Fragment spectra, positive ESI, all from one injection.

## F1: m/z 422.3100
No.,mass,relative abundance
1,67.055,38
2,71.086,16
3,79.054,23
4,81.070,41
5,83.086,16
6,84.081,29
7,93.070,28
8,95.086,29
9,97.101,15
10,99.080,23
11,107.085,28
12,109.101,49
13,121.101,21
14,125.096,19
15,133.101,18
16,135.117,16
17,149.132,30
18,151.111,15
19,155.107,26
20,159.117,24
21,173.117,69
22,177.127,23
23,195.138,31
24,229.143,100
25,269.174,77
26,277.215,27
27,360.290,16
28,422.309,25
Ion formula C21H44NO7+; adduct and structure open. Likely class: Fatty Acyls. Confidence 0.97. Retention time: 3.7 min.
Peak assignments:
  422.309 C21H44NO7+ precursor
  277.215 C18H29O2+
  229.143 C12H21O4+
  195.138 C12H19O2+
  177.127 C12H17O+
  173.117 C9H17O3+
  159.117 C12H15+
  155.107 C9H15O2+
  151.111 C10H15O+
  149.132 C11H17+
  135.117 C10H15+
  125.096 C8H13O+
  109.101 C8H13+
  107.085 C8H11+
  99.080 C6H11O+
  97.101 C7H13+
  95.086 C7H11+
  93.070 C7H9+
  83.086 C6H11+
  81.070 C6H9+
  79.054 C6H7+
  71.086 C5H11+
  67.055 C5H7+

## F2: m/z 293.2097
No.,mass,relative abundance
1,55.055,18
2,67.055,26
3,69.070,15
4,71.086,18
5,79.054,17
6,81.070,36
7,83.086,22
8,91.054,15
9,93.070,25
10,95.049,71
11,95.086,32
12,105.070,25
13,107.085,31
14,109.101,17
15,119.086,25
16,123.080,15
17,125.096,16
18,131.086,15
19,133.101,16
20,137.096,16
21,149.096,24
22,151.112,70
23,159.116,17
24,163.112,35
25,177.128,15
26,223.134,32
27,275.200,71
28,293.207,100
Unassigned. Retention time: 3.7 min.

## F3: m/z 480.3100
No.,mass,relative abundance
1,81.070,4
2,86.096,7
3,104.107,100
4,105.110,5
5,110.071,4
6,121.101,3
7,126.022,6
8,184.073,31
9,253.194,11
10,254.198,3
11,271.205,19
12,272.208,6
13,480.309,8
[M+H]+ of LPC 15:1, C23H46NO7P (rule-based lipid annotation). Double-bond position and branching are not determined. Retention time: 3.7 min.
Peak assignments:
  480.309 C23H47NO7P+ precursor
  253.194 C19H25+
  184.073 C5H15NO4P+
  104.107 C5H14NO+
  86.096 C5H12N+

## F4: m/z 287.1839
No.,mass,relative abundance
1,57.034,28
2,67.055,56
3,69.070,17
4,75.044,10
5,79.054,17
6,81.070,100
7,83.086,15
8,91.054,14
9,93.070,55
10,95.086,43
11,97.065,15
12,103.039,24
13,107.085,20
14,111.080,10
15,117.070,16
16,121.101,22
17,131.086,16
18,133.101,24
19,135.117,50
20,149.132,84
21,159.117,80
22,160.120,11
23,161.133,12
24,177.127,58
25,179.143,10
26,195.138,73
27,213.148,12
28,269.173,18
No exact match. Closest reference: Dodecanedioic acid, O=C(O)CCCCCCCCCCC(=O)O ([M+H]+ 231.1591), shifted by +56.0262 (+C3H4O). Likely C15H26O5, observed as [M+H]+. Treat the relationship as a lead only. Retention time: 3.8 min.
Peak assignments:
  269.173 C15H25O4+ (H2O lost)
  213.148 C12H21O3+ (C3H6O2 lost)
  195.138 C12H19O2+ (C3H8O3 lost)
  179.143 C12H19O+
  177.127 C12H17O+
  159.117 C12H15+
  149.132 C11H17+
  135.117 C10H15+
  131.086 C10H11+
  117.070 C9H9+
  111.080 C7H11O+
  107.085 C8H11+
  97.065 C6H9O+
  95.086 C7H11+
  93.070 C7H9+
  91.054 C7H7+
  83.086 C6H11+
  81.070 C6H9+
  79.054 C6H7+
  69.070 C5H9+
  67.055 C5H7+
  57.034 C3H5O+

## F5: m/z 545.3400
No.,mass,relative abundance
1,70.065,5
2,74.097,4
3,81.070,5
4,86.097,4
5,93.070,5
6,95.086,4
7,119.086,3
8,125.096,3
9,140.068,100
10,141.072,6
Not annotated. Retention time: 3.8 min.

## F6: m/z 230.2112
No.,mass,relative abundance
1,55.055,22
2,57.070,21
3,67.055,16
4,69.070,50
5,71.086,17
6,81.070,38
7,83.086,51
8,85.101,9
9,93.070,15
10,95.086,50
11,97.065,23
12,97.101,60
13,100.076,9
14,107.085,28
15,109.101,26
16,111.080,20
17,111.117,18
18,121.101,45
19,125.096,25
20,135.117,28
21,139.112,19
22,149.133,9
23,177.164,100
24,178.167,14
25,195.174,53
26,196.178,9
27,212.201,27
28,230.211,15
Ion formula C13H28NO2+; adduct and structure open. Likely class: Fatty Acyls. Confidence 0.99. Retention time: 3.9 min.
Peak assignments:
  230.211 C13H28NO2+ precursor
  212.201 C13H26NO+ (H2O lost)
  195.174 C13H23O+ (H2O + NH3 lost)
  177.164 C13H21+ (2 H2O + NH3 lost)
  149.133 C11H17+ (C2H11NO2 lost)
  135.117 C10H15+ (C3H13NO2 lost)
  125.096 C8H13O+
  111.117 C8H15+
  111.080 C7H11O+
  109.101 C8H13+
  107.085 C8H11+
  100.076 C5H10NO+
  97.101 C7H13+
  97.065 C6H9O+
  95.086 C7H11+
  93.070 C7H9+
  85.101 C6H13+
  83.086 C6H11+
  81.070 C6H9+
  71.086 C5H11+
  69.070 C5H9+
  67.055 C5H7+
  57.070 C4H9+
  55.055 C4H7+

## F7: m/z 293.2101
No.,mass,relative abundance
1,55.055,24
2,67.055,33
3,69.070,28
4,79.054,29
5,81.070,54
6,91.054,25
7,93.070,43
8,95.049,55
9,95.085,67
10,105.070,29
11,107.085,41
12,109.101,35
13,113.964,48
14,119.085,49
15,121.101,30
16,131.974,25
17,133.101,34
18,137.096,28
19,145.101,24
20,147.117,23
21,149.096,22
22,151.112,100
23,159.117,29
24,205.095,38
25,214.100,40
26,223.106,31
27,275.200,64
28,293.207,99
Unassigned. Retention time: 3.9 min.

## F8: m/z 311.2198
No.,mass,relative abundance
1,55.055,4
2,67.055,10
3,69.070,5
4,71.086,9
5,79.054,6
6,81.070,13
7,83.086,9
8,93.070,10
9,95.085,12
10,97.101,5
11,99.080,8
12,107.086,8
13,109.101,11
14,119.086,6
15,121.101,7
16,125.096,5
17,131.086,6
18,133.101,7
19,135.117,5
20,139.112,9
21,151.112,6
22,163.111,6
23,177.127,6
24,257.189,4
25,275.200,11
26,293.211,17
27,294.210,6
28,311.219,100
Not annotated. Retention time: 4.0 min.

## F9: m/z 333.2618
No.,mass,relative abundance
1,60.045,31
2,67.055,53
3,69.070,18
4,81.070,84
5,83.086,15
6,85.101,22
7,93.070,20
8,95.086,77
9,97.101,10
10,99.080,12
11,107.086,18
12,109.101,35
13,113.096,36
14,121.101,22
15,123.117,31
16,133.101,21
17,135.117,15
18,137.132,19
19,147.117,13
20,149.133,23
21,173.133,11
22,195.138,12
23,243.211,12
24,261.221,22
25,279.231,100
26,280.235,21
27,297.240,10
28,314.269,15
C18H37O5+; most likely C18H36O5 as [M+H]+. No structure assigned. Confidence 0.98. Retention time: 4.0 min.
Chance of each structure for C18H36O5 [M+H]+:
  CCCCCC(O)C(O)CC(O)CCCCCCCCC(=O)O (in silico) (0.05)
  9,10,13-trihydroxystearic acid, CCCCCC(O)CCC(O)C(O)CCCCCCCC(=O)O (0.04)
  9,12,13-trihydroxyoctadecanoic acid, CCCCCC(O)C(O)CCC(O)CCCCCCCC(=O)O (in silico) (0.03)
  none of these (0.88)
Peak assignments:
  279.231 C18H31O2+ (3 H2O lost)
  261.221 C18H29O+ (H8O4 lost)
  243.211 C18H27+ (H10O5 lost)
  173.133 C13H17+
  149.133 C11H17+
  147.117 C11H15+
  137.132 C10H17+
  135.117 C10H15+
  123.117 C9H15+
  113.096 C7H13O+
  109.101 C8H13+
  107.086 C8H11+
  99.080 C6H11O+
  97.101 C7H13+
  95.086 C7H11+
  93.070 C7H9+
  85.101 C6H13+
  83.086 C6H11+
  81.070 C6H9+
  69.070 C5H9+
  67.055 C5H7+

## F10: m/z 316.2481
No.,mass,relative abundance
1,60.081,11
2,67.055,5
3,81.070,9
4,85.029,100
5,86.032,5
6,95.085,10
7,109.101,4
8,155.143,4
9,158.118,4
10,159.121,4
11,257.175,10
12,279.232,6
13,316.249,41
acylcarnitine; CAR 10:0; C17H33NO4; [M+H]+. The spectrum gives chain length, not branching or attachment site. Retention time: 4.1 min.
Peak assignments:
  316.249 C17H34NO4+ precursor
  257.175 C14H25O4+ (C3H9N lost)
  155.143 C10H19O+
  95.085 C7H11+
  85.029 C4H5O2+
  81.070 C6H9+
  67.055 C5H7+
  60.081 C3H10N+

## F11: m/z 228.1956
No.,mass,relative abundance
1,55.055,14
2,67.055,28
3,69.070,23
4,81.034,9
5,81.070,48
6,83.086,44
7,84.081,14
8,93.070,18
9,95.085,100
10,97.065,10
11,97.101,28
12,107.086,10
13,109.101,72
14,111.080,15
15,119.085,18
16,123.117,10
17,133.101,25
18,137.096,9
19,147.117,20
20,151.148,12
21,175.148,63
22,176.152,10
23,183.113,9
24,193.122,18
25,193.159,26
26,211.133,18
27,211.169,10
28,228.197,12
Ion formula C13H26NO2+; adduct and structure open. Likely class: Fatty Acyls. Confidence 1.00. Retention time: 4.1 min.
Peak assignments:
  228.197 C13H26NO2+ precursor
  211.169 C13H23O2+ (NH3 lost)
  193.159 C13H21O+ (H2O + NH3 lost)
  175.148 C13H19+ (2 H2O + NH3 lost)
  151.148 C11H19+ (C2H7NO2 lost)
  147.117 C11H15+ (C2H11NO2 lost)
  123.117 C9H15+
  119.085 C9H11+
  111.080 C7H11O+
  109.101 C8H13+
  107.086 C8H11+
  97.101 C7H13+
  97.065 C6H9O+
  95.085 C7H11+
  93.070 C7H9+
  84.081 C5H10N+
  83.086 C6H11+
  81.070 C6H9+
  81.034 C5H5O+
  69.070 C5H9+
  67.055 C5H7+
  55.055 C4H7+

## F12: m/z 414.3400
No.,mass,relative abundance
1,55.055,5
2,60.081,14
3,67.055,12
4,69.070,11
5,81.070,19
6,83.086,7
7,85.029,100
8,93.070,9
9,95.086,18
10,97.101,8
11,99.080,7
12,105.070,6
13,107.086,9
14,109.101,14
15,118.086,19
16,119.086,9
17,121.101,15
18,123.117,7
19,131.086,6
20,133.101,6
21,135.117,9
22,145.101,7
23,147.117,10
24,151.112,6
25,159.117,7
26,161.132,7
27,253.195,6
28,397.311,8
Ion C24H48NO2S+; neutral C24H47NO2S, RDBE 2; structure open. Retention time: 4.1 min.
Peak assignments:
  397.311 C24H45O2S+ (NH3 lost)
  161.132 C12H17+
  159.117 C12H15+
  151.112 C10H15O+
  147.117 C11H15+
  145.101 C11H13+
  135.117 C10H15+
  131.086 C10H11+
  123.117 C9H15+
  119.086 C9H11+
  118.086 C5H12NO2+
  109.101 C8H13+
  107.086 C8H11+
  105.070 C8H9+
  99.080 C6H11O+
  97.101 C7H13+
  95.086 C7H11+
  93.070 C7H9+
  85.029 C4H5O2+
  83.086 C6H11+
  81.070 C6H9+
  69.070 C5H9+
  67.055 C5H7+
  60.081 C3H10N+
  55.055 C4H7+

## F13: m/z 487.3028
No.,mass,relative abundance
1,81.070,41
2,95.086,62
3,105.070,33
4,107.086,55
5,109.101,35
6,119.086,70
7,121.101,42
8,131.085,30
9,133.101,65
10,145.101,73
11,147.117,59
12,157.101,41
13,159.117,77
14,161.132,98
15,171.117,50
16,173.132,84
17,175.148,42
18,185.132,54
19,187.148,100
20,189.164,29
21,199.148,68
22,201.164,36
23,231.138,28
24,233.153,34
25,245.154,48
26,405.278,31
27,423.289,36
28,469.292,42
Level 3: related to the [M+H]+ ion of ilexgeninA, CC1CCC2(C(=O)O)CCC3(C)C(=CCC4C5(C)CCC(O)C(C)(C(=O)O)C5CCC43C)C2C1(C)O, with -CH4 (-16.0313 Da). Ion C29H43O6+, neutral C29H42O6. The link is tentative. Retention time: 4.1 min.
Peak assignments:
  469.292 C29H41O5+ (H2O lost)
  423.289 C28H39O3+ (CH2O2 + H2O lost)
  405.278 C28H37O2+ (CH6O4 lost)
  231.138 C15H19O2+
  201.164 C15H21+
  199.148 C15H19+
  189.164 C14H21+
  187.148 C14H19+
  185.132 C14H17+
  175.148 C13H19+
  173.132 C13H17+
  171.117 C13H15+
  161.132 C12H17+
  159.117 C12H15+
  157.101 C12H13+
  147.117 C11H15+
  145.101 C11H13+
  131.085 C10H11+
  119.086 C9H11+
  109.101 C8H13+
  107.086 C8H11+
  105.070 C8H9+
  95.086 C7H11+
  81.070 C6H9+

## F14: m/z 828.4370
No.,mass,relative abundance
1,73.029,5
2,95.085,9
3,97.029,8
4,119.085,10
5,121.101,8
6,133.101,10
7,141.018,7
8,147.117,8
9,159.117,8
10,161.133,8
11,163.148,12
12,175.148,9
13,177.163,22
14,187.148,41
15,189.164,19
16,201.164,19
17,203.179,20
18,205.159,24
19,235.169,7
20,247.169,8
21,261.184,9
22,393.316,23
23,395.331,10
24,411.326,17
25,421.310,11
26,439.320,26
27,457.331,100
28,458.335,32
C41H66NO16+; most likely C41H62O16 as [M+NH4]+. No structure assigned. Confidence 0.98. Retention time: 4.2 min.
Peak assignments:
  457.331 C29H45O4+
  439.320 C29H43O3+
  421.310 C29H41O2+
  411.326 C28H43O2+
  395.331 C28H43O+
  393.316 C28H41O+
  261.184 C17H25O2+
  247.169 C16H23O2+
  235.169 C15H23O2+
  205.159 C14H21O+
  203.179 C15H23+
  201.164 C15H21+
  189.164 C14H21+
  187.148 C14H19+
  177.163 C13H21+
  175.148 C13H19+
  163.148 C12H19+
  161.133 C12H17+
  159.117 C12H15+
  147.117 C11H15+
  141.018 C6H5O4+
  119.085 C9H11+
  97.029 C5H5O2+
  95.085 C7H11+
  73.029 C3H5O2+

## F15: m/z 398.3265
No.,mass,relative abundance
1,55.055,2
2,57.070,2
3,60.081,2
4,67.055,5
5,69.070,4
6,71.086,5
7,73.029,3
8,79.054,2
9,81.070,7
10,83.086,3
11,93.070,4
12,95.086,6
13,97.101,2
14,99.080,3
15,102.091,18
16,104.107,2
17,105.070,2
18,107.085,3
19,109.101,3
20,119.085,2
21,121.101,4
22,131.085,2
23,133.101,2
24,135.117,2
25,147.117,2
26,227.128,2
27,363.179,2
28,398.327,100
Ion formula C23H44NO4+; adduct and structure open. Confidence 0.97. Retention time: 4.3 min.
Peak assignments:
  398.327 C23H44NO4+ precursor
  227.128 C12H19O4+
  147.117 C11H15+
  135.117 C10H15+
  131.085 C10H11+
  119.085 C9H11+
  109.101 C8H13+
  107.085 C8H11+
  105.070 C8H9+
  104.107 C5H14NO+
  102.091 C5H12NO+
  99.080 C6H11O+
  97.101 C7H13+
  95.086 C7H11+
  93.070 C7H9+
  83.086 C6H11+
  81.070 C6H9+
  79.054 C6H7+
  73.029 C3H5O2+
  71.086 C5H11+
  69.070 C5H9+
  67.055 C5H7+
  60.081 C3H10N+
  57.070 C4H9+
  55.055 C4H7+

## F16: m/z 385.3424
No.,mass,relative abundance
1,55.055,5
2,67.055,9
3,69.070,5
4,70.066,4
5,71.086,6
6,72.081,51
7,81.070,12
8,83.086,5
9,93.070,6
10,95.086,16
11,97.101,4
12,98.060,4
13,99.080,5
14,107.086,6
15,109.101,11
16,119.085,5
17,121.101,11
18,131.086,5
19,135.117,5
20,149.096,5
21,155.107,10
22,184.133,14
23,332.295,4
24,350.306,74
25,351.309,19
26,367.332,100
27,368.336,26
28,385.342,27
C22H45N2O3+; most likely C22H44N2O3 as [M+H]+. No structure assigned. Confidence 0.96. Retention time: 4.3 min.
Peak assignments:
  385.342 C22H45N2O3+ precursor
  367.332 C22H43N2O2+ (H2O lost)
  350.306 C22H40NO2+ (H2O + NH3 lost)
  184.133 C10H18NO2+
  155.107 C9H15O2+
  149.096 C10H13O+
  135.117 C10H15+
  131.086 C10H11+
  119.085 C9H11+
  109.101 C8H13+
  107.086 C8H11+
  99.080 C6H11O+
  98.060 C5H8NO+
  97.101 C7H13+
  95.086 C7H11+
  93.070 C7H9+
  83.086 C6H11+
  81.070 C6H9+
  72.081 C4H10N+
  71.086 C5H11+
  69.070 C5H9+
  67.055 C5H7+
  55.055 C4H7+

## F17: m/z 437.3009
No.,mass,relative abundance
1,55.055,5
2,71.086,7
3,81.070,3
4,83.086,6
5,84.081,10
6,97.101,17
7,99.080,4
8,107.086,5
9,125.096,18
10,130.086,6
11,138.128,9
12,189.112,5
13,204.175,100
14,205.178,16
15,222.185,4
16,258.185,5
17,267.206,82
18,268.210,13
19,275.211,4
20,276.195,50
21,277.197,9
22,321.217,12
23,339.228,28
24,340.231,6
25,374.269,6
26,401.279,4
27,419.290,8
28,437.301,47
Ion formula probably C24H41N2O5+. Confidence 0.64. Retention time: 4.3 min.
Peak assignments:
  437.301 C24H41N2O5+ precursor
  419.290 C24H39N2O4+ (H2O lost)
  374.269 C23H36NO3+ (CH5NO2 lost)
  339.228 C18H31N2O4+ (C6H10O lost)
  321.217 C18H29N2O3+
  276.195 C17H26NO2+
  275.211 C17H27N2O+
  267.206 C15H27N2O2+
  258.185 C17H24NO+
  204.175 C14H22N+
  189.112 C9H17O4+
  138.128 C9H16N+
  130.086 C6H12NO2+
  125.096 C8H13O+
  107.086 C8H11+
  99.080 C6H11O+
  97.101 C7H13+
  84.081 C5H10N+
  83.086 C6H11+
  71.086 C5H11+
  55.055 C4H7+

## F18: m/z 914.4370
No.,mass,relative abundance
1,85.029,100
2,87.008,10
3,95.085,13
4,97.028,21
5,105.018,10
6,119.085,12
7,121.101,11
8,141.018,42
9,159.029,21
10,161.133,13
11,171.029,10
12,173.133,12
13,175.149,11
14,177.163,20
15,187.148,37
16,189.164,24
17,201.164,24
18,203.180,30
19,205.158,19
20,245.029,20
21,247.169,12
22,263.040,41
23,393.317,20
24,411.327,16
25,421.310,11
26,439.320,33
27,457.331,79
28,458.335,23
C44H68NO19+; most likely C44H64O19 as [M+NH4]+. No structure assigned. Confidence 0.92. Retention time: 4.3 min.
Peak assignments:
  457.331 C29H45O4+
  439.320 C29H43O3+
  421.310 C29H41O2+
  411.327 C28H43O2+
  393.317 C28H41O+
  263.040 C9H11O9+
  247.169 C16H23O2+
  245.029 C9H9O8+
  205.158 C14H21O+
  203.180 C15H23+
  201.164 C15H21+
  189.164 C14H21+
  187.148 C14H19+
  177.163 C13H21+
  175.149 C13H19+
  173.133 C13H17+
  171.029 C7H7O5+
  161.133 C12H17+
  159.029 C6H7O5+
  141.018 C6H5O4+
  119.085 C9H11+
  105.018 C3H5O4+
  97.028 C5H5O2+
  95.085 C7H11+
  87.008 C3H3O3+
  85.029 C4H5O2+

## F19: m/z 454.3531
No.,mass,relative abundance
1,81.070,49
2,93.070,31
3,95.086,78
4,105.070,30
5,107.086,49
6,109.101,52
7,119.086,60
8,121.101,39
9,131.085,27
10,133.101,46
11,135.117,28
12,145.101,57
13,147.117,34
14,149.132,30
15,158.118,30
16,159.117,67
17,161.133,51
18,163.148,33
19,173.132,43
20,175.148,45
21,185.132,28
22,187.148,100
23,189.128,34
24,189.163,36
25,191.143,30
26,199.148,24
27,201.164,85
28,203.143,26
Ion formula probably C26H48NO5+. Confidence 0.88. Retention time: 4.3 min.
Peak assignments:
  203.143 C14H19O+
  201.164 C15H21+
  199.148 C15H19+
  191.143 C13H19O+
  189.163 C14H21+
  189.128 C13H17O+
  187.148 C14H19+
  185.132 C14H17+
  175.148 C13H19+
  173.132 C13H17+
  163.148 C12H19+
  161.133 C12H17+
  159.117 C12H15+
  158.118 C8H16NO2+
  149.132 C11H17+
  147.117 C11H15+
  145.101 C11H13+
  135.117 C10H15+
  131.085 C10H11+
  119.086 C9H11+
  109.101 C8H13+
  107.086 C8H11+
  105.070 C8H9+
  95.086 C7H11+
  93.070 C7H9+
  81.070 C6H9+

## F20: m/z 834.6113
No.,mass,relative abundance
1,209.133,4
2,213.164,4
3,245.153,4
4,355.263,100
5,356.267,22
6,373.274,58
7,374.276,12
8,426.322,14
Ion formula C48H84NO10+; adduct and structure open. Likely class: Steroids and steroid derivatives. Confidence 0.97. Retention time: 4.3 min.
Peak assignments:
  426.322 C24H44NO5+
  373.274 C24H37O3+
  355.263 C24H35O2+

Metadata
Sample origin: Mus musculus
Instrument: Q Exactive
Preparation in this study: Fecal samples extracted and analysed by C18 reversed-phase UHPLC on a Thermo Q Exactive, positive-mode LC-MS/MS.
Material: feces
Medium: regular chow diet
Method: C18 RP UHPLC, Q Exactive, positive mode
Time: before sleep disruption
Strain: C57BL/6N
Treatment: sleep disruption
Latitude and longitude as deposited: 42.06 N, 87.67 W
Data set: ONR MouseStudy
Accession: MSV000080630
